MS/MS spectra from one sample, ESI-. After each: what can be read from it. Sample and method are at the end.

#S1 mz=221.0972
101.0399: 6 "C8H5-", 115.0555: 16 "C9H7-", 130.0427: 5, 143.0504: 100 "C10H7O-", 191.0870: 26 "C15H11-", 202.0790: 7, 203.0868: 26 "C16H11-", 219.0823: 6, 221.0975: 73 "C16H13O- (precursor)"
Best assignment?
Ion formula C16H13O-; adduct and structure open. (p = 1.00).

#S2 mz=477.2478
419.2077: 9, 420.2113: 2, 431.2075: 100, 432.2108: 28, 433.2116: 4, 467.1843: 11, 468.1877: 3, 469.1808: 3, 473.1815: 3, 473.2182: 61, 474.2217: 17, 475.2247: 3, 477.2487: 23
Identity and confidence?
Unknown.

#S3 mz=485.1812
117.0194: 3, 209.8334: 3, 217.1235: 3, 295.1686: 6, 339.1598: 11 "C21H23O4-", 351.1970: 12 "C23H27O3-", 395.1860: 11 "C24H27O5-", 439.1760: 97 "C25H27O7-", 485.1817: 100 "C26H29O9- (precursor)"
Identity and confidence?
Ion formula C26H29O9-; adduct and structure open. (p = 1.00).

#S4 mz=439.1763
85.0658: 8 "C5H9O-", 117.0194: 19 "C4H5O4-", 120.0580: 8, 133.0660: 7 "C9H9O-", 135.0815: 26 "C9H11O-", 173.0611: 5 "C11H9O2-", 174.0685: 6, 189.0924: 9 "C12H13O2-", 199.1130: 6 "C14H15O-", 201.0927: 5 "C13H13O2-", 217.1234: 18 "C14H17O2-", 225.1283: 7 "C16H17O-", 265.1235: 20 "C18H17O2-", 279.1391: 13 "C19H19O2-", 280.1468: 10 "C19H20O2-•", 281.1551: 7 "C19H21O2-", 293.1557: 6 "C20H21O2-", 295.1703: 53 "C20H23O2-", 312.1370: 9, 321.1496: 21 "C21H21O3-", 323.2021: 5 "C22H27O2-", 333.1861: 17 "C23H25O2-", 335.1664: 12, 336.1733: 5, 339.1602: 74 "C21H23O4-", 351.1969: 100 "C23H27O3-", 395.1866: 72 "C24H27O5-", 439.1762: 100 "C25H27O7- (precursor)"
Which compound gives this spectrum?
Ion formula C25H27O7-; adduct and structure open. (p = 1.00) May be an in-source fragment of S3.

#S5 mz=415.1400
117.0194: 22 "C4H5O4-", 161.0973: 22 "C11H13O-", 271.1342: 23 "C17H19O3-", 283.1705: 39 "C19H23O2-", 327.1605: 46 "C20H23O4-", 415.1411: 100 "C22H23O8- (precursor)"
Identity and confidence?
C22H23O8-; most likely C22H24O8 as [M-H]-. No structure assigned. (p = 0.96).

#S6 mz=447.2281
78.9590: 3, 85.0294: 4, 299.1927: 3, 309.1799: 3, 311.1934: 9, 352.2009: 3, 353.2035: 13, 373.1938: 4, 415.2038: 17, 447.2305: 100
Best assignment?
No confident match or formula.

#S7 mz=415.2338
125.0972: 74 "C8H13O-", 171.1029: 95 "C9H15O3-", 187.0977: 40 "C9H15O4-", 203.0717: 11 "C12H11O3-", 243.1240: 23 "C12H19O5-", 261.1347: 38 "C12H21O6-", 415.2347: 100 "C21H35O8- (precursor)"
What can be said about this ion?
Ion formula C21H35O8-; adduct and structure open. Class: Fatty Acyls. (p = 1.00).

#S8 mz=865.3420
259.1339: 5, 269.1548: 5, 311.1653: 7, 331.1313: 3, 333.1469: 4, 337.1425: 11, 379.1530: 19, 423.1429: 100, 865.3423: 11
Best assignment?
No annotation.

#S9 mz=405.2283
245.1550: 7 "C16H21O2-", 287.1649: 7 "C18H23O3-", 331.1911: 9 "C20H27O4-", 345.2073: 28 "C21H29O4-", 373.2022: 41 "C22H29O5-", 405.2288: 100 "C23H33O6- (precursor)"
Which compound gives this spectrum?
Ion formula C23H33O6-; adduct and structure open. (p = 1.00).

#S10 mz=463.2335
152.9959: 14, 307.2067: 13 "C22H27O-", 325.2176: 11 "C22H29O2-", 351.1958: 14 "C23H27O3-", 387.2174: 27 "C23H31O5-", 413.1967: 17 "C24H29O6-", 431.2063: 34, 445.2231: 100 "C25H33O7-", 463.2364: 81 "C25H35O8- (precursor)"
Annotation?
C25H35O8-; most likely C25H36O8 as [M-H]-. No structure assigned. (p = 0.97).

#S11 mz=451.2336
57.0343: 2 "C3H5O-", 72.9931: 2 "C2HO3-", 75.0087: 2 "C2H3O3-", 107.0503: 2 "C7H7O-", 271.1703: 2 "C18H23O2-", 287.2016: 2 "C19H27O2-", 373.2007: 2, 433.2224: 2 "C24H33O7-", 451.2339: 100 "C24H35O8- (precursor)"
Identity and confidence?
Ion formula C24H35O8-; adduct and structure open. (p = 1.00).

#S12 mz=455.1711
73.0292: 9 "C3H5O2-", 117.0194: 26 "C4H5O4-", 161.0975: 10 "C11H13O-", 171.1028: 69 "C9H15O3-", 183.1391: 59 "C11H19O2-", 210.1614: 10, 265.1598: 8 "C19H21O-", 267.1758: 21 "C19H23O-", 309.1492: 9 "C20H21O3-", 311.1652: 40 "C20H23O3-", 313.1879: 13, 323.2018: 14 "C22H27O2-", 327.2039: 34, 355.1552: 46 "C21H23O5-", 367.1916: 100 "C23H27O4-", 411.1811: 57 "C24H27O6-", 455.1708: 49 "C25H27O8- (precursor)"
Which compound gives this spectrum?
Ion formula C25H27O8-; adduct and structure open. Class: Furopyrans. (p = 0.98).

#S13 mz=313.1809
107.0501: 4 "C7H7O-", 109.0662: 2, 113.0245: 2, 123.0453: 15 "C7H7O2-", 125.0609: 4 "C7H9O2-", 135.0452: 3, 153.0559: 10 "C8H9O3-", 167.0715: 7 "C9H11O3-", 231.1029: 3, 241.1603: 5 "C17H21O-", 253.1602: 5 "C18H21O-", 255.1392: 4 "C17H19O2-", 269.1551: 74 "C18H21O2-", 271.1706: 18 "C18H23O2-", 285.1499: 6 "C18H21O3-", 313.1812: 100 "C20H25O3- (precursor)"
What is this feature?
Ion formula C20H25O3-; adduct and structure open. Class: Steroids and steroid derivatives. (p = 1.00).

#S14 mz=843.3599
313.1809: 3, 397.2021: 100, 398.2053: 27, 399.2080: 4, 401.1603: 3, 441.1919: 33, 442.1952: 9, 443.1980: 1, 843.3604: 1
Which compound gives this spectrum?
No confident match or formula.

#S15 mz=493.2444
57.0342: 9 "C3H5O-", 71.0136: 9 "C3H3O2-", 117.0195: 9 "C4H5O4-", 123.0452: 16 "C7H7O2-", 139.0400: 17 "C7H7O3-", 181.0506: 8 "C9H9O4-", 182.0585: 28 "C9H10O4-•", 347.1866: 14 "C20H27O5-", 381.2069: 43 "C24H29O4-", 405.2277: 14 "C23H33O6-", 433.2228: 33 "C24H33O7-", 447.2388: 7 "C25H35O7-", 461.2177: 28 "C25H33O8-", 465.2493: 59 "C25H37O8-", 493.2442: 100 "C26H37O9- (precursor)"
Identity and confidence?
Ion formula C26H37O9-; adduct and structure open. (p = 0.99).

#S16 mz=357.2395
72.0453: 2, 73.0406: 3, 112.0405: 3, 116.0718: 42 "C5H10NO2-", 129.1036: 100 "C6H13N2O-", 171.1145: 1, 173.0935: 4 "C7H13N2O3-", 185.1298: 5 "C9H17N2O2-", 215.1042: 5 "C9H15N2O4-", 229.1195: 21 "C10H17N2O4-", 240.1604: 1, 339.2290: 2, 357.2396: 58 "C18H33N2O5- (precursor)"
Identity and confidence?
Ion formula C18H33N2O5-; adduct and structure open. Class: Carboxylic acids and derivatives. (p = 0.99).

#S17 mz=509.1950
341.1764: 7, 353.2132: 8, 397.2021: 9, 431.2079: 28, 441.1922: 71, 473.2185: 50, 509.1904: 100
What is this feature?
No confident match or formula.

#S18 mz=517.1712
237.1135: 28 "C13H17O4-", 471.1659: 99 "C25H27O9-", 489.1775: 59 "C25H29O10-", 517.1714: 100 "C26H29O11- (precursor)"
What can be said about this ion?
Ion formula C26H29O11-; adduct and structure open. (p = 0.99).

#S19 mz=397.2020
113.0246: 4 "C5H5O3-", 123.0453: 42 "C7H7O2-", 147.1179: 6 "C11H15-", 175.0766: 8 "C11H11O2-", 293.1916: 5 "C21H25O-", 311.2015: 9 "C21H27O2-", 337.1812: 6 "C22H25O3-", 353.1741: 4, 353.2132: 7 "C23H29O3-", 355.1917: 38 "C22H27O4-", 397.2017: 100 "C24H29O5- (precursor)"
Identity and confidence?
Ion formula C24H29O5-; adduct and structure open. (p = 1.00).

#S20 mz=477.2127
75.0085: 20 "C2H3O3-", 293.1908: 27 "C21H25O-", 309.1864: 10 "C21H25O2-", 329.1750: 6 "C20H25O4-", 337.1809: 9 "C22H25O3-", 355.1906: 7 "C22H27O4-", 399.1806: 6 "C23H27O6-", 431.2075: 100 "C24H31O7-"
Identity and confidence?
Ion formula C25H33O9-; adduct and structure open. (p = 0.99).

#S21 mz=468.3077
58.0296: 4 "C2H4NO-", 130.0874: 27 "C6H12NO2-", 138.0561: 2 "C7H8NO2-", 185.1659: 4 "C10H21N2O-", 229.1557: 4 "C11H21N2O3-", 242.1876: 13 "C12H24N3O2-", 328.1880: 10 "C15H26N3O5-", 342.2037: 3 "C16H28N3O5-", 450.2986: 3 "C24H40N3O5-", 468.3083: 100 "C24H42N3O6- (precursor)"
Annotation?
C24H42N3O6-; most likely C24H43N3O6 as [M-H]-. No structure assigned. (p = 0.85).

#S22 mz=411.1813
113.0247: 23 "C5H5O3-", 167.0716: 22 "C9H11O3-", 367.1919: 34 "C23H27O4-", 411.1815: 100 "C24H27O6- (precursor)"
What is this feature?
Ion formula C24H27O6-; adduct and structure open. May be an in-source fragment. (p = 1.00).
